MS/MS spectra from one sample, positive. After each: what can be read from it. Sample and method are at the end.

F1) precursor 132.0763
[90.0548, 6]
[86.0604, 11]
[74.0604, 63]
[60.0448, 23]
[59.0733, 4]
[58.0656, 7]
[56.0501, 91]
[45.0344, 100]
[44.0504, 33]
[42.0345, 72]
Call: Likely formula C4H9N3O2 ([M+H]+, ion C4H10N3O2+). It comes off at 0.8 min.

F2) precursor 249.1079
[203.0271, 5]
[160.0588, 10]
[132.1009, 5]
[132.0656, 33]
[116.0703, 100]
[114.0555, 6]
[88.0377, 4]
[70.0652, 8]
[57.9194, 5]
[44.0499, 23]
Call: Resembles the [M+H]+ spectrum of EDTA (O=C(O)CN(CCN(CC(=O)O)CC(=O)O)CC(=O)O, m/z 293.0979); the precursor differs by -CO2. Likely C9H16N2O6, observed as [M+H]+. The scaffold is a hypothesis. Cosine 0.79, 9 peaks. It comes off at 0.9 min.

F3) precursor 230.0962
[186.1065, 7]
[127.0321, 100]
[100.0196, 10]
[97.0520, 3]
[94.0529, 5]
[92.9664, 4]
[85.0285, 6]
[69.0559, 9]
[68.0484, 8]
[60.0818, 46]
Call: Ergothioneine, C9H16N3O2S, [M]+, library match (level 2). SMILES C[N+](C)(C)C(Cc1c[nH]c(=S)[nH]1)C(=O)O. (Carboxylic acids and derivatives). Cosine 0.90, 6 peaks. It comes off at 0.9 min.

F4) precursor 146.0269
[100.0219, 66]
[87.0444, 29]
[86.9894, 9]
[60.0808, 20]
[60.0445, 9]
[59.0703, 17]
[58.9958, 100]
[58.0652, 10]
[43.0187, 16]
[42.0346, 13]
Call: Composition C5H8NO2S+; not identified further. Possibly formed in the source. It comes off at 0.9 min.

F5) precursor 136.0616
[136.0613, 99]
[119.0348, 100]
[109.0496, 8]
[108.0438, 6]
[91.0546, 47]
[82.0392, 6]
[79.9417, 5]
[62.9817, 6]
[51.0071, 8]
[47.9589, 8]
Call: Composition C5H6N5+; not identified further. It comes off at 1.3 min.

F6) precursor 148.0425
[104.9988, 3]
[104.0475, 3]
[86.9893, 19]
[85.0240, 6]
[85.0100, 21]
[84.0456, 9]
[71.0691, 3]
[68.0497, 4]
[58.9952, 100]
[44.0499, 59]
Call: Composition C5H10NO2S+; not identified further. Class: Carboxylic acids and derivatives. It comes off at 1.3 min.

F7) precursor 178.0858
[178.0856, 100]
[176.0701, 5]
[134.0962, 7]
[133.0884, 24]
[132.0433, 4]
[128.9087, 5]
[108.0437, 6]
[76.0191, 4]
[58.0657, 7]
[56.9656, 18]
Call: Likely formula C10H11NO2 ([M+H]+, ion C10H12NO2+). It comes off at 1.5 min.
Chance of each structure for C10H11NO2 [M+H]+: 8% 2-(5-cyclopropyl-3-pyridinyl)acetic acid, O=C(O)Cc1cncc(C2CC2)c1; 6% CC=Cc1ccc(CC(=O)O)cn1 (in silico); 86% something else

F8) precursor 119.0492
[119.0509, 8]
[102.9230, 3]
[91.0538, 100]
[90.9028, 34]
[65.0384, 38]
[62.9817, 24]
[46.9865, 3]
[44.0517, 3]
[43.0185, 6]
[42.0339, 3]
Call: Composition C8H7O+; not identified further. Possibly formed in the source. It comes off at 1.9 min.

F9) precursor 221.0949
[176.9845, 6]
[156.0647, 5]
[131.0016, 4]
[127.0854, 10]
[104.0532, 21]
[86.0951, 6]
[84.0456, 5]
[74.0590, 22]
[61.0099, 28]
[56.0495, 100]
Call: Likely formula C8H16N2O3S ([M+H]+, ion C8H17N2O3S+). Class: Carboxylic acids and derivatives. It comes off at 1.9 min.
Chance of each structure for C8H16N2O3S [M+H]+: 43% H-Met-Ala-OH, CSCCC(N)C(=O)NC(C)C(=O)O; 21% Alanyl-methionine, CSCCC(NC(=O)C(C)N)C(=O)O; 36% something else

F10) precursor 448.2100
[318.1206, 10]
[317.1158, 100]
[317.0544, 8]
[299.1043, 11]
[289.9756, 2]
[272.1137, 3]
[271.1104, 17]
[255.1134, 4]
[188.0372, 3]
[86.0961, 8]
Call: No annotation. It comes off at 2.0 min.

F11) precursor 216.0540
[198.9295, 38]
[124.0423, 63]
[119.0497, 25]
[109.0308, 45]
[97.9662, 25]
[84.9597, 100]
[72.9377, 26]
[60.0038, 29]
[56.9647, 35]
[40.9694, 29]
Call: Not annotated. It comes off at 2.1 min.

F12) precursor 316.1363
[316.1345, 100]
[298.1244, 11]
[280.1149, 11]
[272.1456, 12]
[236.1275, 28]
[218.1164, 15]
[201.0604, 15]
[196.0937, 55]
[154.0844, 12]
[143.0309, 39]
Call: Likely formula C12H23NO7 ([M+Na]+, ion C12H23NNaO7+). Class: Carboxylic acids and derivatives. It comes off at 2.6 min.
Chance of each structure for C12H23NO7 [M+Na]+: 9% CC(C)CC(NC(C=O)C(O)C(O)C(O)CO)C(=O)O; 8% CCC(C)C(NC(C=O)C(O)C(O)C(O)CO)C(=O)O (in silico); 83% something else

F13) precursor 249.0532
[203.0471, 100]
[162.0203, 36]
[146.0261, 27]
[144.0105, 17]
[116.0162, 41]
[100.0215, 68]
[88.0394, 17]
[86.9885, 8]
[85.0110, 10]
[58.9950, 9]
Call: Likely formula C8H12N2O5S ([M+H]+, ion C8H13N2O5S+). Class: Carboxylic acids and derivatives. It comes off at 2.6 min.
Chance of each structure for C8H12N2O5S [M+H]+: 17% CC1(C(=O)O)NC(C(=O)NCC(=O)O)CS1 (in silico); 3% O=C(O)CNC(=O)C1CSCC(C(=O)O)N1 (in silico); 80% something else

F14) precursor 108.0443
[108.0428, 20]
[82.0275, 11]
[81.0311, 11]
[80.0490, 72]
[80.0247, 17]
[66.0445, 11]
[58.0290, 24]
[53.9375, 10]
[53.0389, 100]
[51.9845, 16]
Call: Likely formula C6H5NO ([M+H]+, ion C6H6NO+). It comes off at 2.6 min.
Chance of each structure for C6H5NO [M+H]+: 36% Pyridine-3-carbaldehyde, O=Cc1cccnc1; 9% Pyridine-4-carbaldehyde, O=Cc1ccncc1; 55% something else

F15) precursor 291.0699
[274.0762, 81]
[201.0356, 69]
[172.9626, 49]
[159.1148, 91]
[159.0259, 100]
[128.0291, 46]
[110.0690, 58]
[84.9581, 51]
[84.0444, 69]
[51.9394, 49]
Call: Unassigned. It comes off at 2.7 min.

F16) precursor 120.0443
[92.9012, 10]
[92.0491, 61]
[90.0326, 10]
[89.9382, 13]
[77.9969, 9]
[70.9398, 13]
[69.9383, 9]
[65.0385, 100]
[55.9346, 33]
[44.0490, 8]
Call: Composition C7H6NO+; not identified further. Possibly formed in the source. It comes off at 2.9 min.

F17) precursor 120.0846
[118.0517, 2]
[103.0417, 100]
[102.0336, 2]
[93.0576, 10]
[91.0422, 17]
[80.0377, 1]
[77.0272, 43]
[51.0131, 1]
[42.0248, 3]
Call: No annotation. It comes off at 3.1 min.

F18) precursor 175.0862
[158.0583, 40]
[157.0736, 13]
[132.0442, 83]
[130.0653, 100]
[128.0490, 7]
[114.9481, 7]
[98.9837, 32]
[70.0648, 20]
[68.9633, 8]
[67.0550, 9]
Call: Composition C10H11N2O+; not identified further. Possibly formed in the source. It comes off at 3.3 min.

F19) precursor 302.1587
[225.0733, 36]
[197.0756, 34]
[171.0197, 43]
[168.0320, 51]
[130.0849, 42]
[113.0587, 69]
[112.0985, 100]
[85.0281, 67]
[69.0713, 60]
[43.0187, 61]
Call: Lipid: CAR 7:2;O2 (C14H23NO6, [M+H]+). It comes off at 3.4 min.

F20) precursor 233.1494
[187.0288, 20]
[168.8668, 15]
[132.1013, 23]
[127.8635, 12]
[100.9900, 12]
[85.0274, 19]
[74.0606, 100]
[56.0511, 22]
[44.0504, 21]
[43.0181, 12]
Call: Composition C10H21N2O4+; not identified further. Class: Carboxylic acids and derivatives. It comes off at 3.5 min.

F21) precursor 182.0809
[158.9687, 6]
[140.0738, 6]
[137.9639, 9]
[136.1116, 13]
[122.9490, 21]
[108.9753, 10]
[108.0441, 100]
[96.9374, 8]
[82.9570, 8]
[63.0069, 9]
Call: Likely formula C9H11NO3 ([M+H]+, ion C9H12NO3+). It comes off at 3.6 min.

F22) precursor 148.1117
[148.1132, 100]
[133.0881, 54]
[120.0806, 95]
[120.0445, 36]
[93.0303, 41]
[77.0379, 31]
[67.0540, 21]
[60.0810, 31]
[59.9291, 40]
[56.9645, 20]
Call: Likely formula C10H13N ([M+H]+, ion C10H14N+). It comes off at 3.7 min.
Chance of each structure for C10H13N [M+H]+: 28% Actinidine, Cc1cncc2c1CCC2C; 21% N-methyl-1,2,3,4-tetrahydroquinoline, CN1CCCc2ccccc21; 8% Isoquinoline, 5,6,7,8-tetrahydro-3-methyl-, Cc1cc2c(cn1)CCCC2; 43% something else

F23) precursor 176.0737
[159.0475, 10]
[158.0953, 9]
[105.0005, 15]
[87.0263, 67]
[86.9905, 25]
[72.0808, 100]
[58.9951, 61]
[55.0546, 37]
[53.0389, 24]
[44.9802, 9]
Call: Likely formula C7H13NO2S ([M+H]+, ion C7H14NO2S+). Class: Carboxylic acids and derivatives. It comes off at 3.7 min.
Chance of each structure for C7H13NO2S [M+H]+: 30% 2-propan-2-yl-1,3-thiazolidine-4-carboxylic acid, CC(C)C1NC(C(=O)O)CS1; 10% 5,6-dimethylthiomorpholine-3-carboxylic acid, CC1NC(C(=O)O)CSC1C; 6% CC1(C)CNC(C(=O)O)CS1 (in silico); 3% 2-propyl-1,3-thiazolidine-4-carboxylic acid, CCCC1NC(C(=O)O)CS1; 51% something else

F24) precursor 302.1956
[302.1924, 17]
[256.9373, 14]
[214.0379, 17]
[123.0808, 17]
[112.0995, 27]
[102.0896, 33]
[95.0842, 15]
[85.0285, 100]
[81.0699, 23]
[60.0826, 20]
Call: Level 3: CAR 8:1;O | C15H27NO5 | [M+H]+. It comes off at 3.8 min.

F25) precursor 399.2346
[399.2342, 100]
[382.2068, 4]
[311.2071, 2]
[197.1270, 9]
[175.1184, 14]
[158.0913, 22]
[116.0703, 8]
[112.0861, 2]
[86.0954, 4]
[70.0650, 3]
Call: Likely formula C17H30N6O5 ([M+H]+, ion C17H31N6O5+). Class: Polypeptides. It comes off at 3.8 min.
Chance of each structure for C17H30N6O5 [M+H]+: 45% CC(C)CC(NC(=O)C1CCC(=O)N1)C(=O)NC(CCCN=C(N)N)C(=O)O; 12% Pyroglutamylisoleucylarginine, CCC(C)C(NC(=O)C1CCC(=O)N1)C(=O)NC(CCCN=C(N)N)C(=O)O; 43% something else

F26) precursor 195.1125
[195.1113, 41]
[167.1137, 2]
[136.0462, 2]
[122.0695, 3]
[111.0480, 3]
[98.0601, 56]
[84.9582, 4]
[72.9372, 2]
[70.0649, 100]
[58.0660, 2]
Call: Composition C10H15N2O2+; not identified further. It comes off at 4.1 min.

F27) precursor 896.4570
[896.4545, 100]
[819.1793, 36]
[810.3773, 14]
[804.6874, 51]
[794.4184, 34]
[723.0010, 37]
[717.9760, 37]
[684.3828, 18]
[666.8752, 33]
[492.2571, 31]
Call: Unknown. It comes off at 4.5 min.

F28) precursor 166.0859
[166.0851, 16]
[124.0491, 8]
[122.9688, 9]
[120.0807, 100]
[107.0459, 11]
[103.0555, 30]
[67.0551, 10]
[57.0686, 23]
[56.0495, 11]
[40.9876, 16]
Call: Likely formula C9H11NO2 ([M+H]+, ion C9H12NO2+). It comes off at 4.6 min.
Chance of each structure for C9H11NO2 [M+H]+: 18% Phenylalanine, NC(Cc1ccccc1)C(=O)O; 82% something else

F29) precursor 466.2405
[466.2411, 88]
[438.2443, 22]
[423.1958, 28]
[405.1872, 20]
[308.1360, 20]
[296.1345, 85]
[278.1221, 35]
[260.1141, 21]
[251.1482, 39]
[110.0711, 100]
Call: Likely formula C20H31N7O6 ([M+H]+, ion C20H32N7O6+). Class: Carboxylic acids and derivatives. It comes off at 4.9 min.

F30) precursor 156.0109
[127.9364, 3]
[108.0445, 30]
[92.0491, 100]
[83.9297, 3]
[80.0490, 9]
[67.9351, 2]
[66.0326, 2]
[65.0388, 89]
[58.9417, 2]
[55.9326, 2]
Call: Composition C6H6NO2S+; not identified further. Class: Benzene and substituted derivatives. It comes off at 5.2 min.

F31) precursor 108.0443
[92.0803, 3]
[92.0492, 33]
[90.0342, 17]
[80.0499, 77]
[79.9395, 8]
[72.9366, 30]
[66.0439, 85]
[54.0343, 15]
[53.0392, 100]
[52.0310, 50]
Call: Likely formula C6H5NO ([M+H]+, ion C6H6NO+). It comes off at 5.2 min.
Chance of each structure for C6H5NO [M+H]+: 19% Pyridine-3-carbaldehyde, O=Cc1cccnc1; 5% 2-isocyanocyclopent-2-en-1-one, [C-]#[N+]C1=CCCC1=O; 4% Pyridine-4-carbaldehyde, O=Cc1ccncc1; 72% something else

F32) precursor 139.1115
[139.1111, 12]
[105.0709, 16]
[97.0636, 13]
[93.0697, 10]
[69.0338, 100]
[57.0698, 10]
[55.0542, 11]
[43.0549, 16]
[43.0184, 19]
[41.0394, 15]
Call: Tentative: Isophorone (C9H14O, [M+H]+), C1C(C)=CC(=O)CC1(C)C, or a close isomer. Belongs to Organooxygen compounds. It comes off at 5.3 min.

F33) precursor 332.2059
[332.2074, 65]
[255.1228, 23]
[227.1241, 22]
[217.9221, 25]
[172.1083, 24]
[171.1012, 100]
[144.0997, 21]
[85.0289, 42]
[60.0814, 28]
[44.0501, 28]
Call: Fragments are those of a acylcarnitine. Mass fits CAR 9:1;O2, C16H29NO6, as [M+H]+. The places of the oxygens and of any double bond are not determined. It comes off at 5.4 min.

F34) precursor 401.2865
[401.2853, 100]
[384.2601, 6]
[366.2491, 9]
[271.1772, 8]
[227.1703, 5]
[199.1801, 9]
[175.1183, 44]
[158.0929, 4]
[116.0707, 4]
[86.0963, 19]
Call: Likely formula C18H36N6O4 ([M+H]+, ion C18H37N6O4+). Class: Polypeptides. It comes off at 6.0 min.

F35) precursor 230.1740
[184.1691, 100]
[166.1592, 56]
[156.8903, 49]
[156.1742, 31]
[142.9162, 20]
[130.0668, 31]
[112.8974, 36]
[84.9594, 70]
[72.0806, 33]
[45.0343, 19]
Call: Composition C12H24NO3+; not identified further. Class: Carboxylic acids and derivatives. It comes off at 6.1 min.

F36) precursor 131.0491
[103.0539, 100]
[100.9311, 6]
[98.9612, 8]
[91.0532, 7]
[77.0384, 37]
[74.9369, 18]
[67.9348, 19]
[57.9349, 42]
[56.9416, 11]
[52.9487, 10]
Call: Composition C9H7O+; not identified further. It comes off at 6.2 min.

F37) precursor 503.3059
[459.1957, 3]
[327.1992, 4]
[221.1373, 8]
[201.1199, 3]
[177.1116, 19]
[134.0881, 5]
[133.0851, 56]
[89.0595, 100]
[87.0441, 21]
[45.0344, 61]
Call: undecaethylene glycol, OCCOCCOCCOCCOCCOCCOCCOCCOCCOCCOCCO; C22H46O12, [M+H]+. No standard was run. Class: Organooxygen compounds. It comes off at 6.3 min.
Chance of each structure for C22H46O12 [M+H]+: 92% undecaethylene glycol, OCCOCCOCCOCCOCCOCCOCCOCCOCCOCCOCCO; 8% something else

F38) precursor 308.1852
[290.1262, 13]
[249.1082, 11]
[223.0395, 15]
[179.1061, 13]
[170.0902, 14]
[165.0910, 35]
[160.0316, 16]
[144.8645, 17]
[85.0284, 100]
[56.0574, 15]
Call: Composition C17H26NO4+; not identified further. It comes off at 6.8 min.

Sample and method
Organism or sample type: Homo sapiens
Instrument: 6545 Q-TOF LC/MS
Method: reversed-phase LC
Dose: 5 uL injection
Data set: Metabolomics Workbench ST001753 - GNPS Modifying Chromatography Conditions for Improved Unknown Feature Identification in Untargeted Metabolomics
Keywords: GNPS
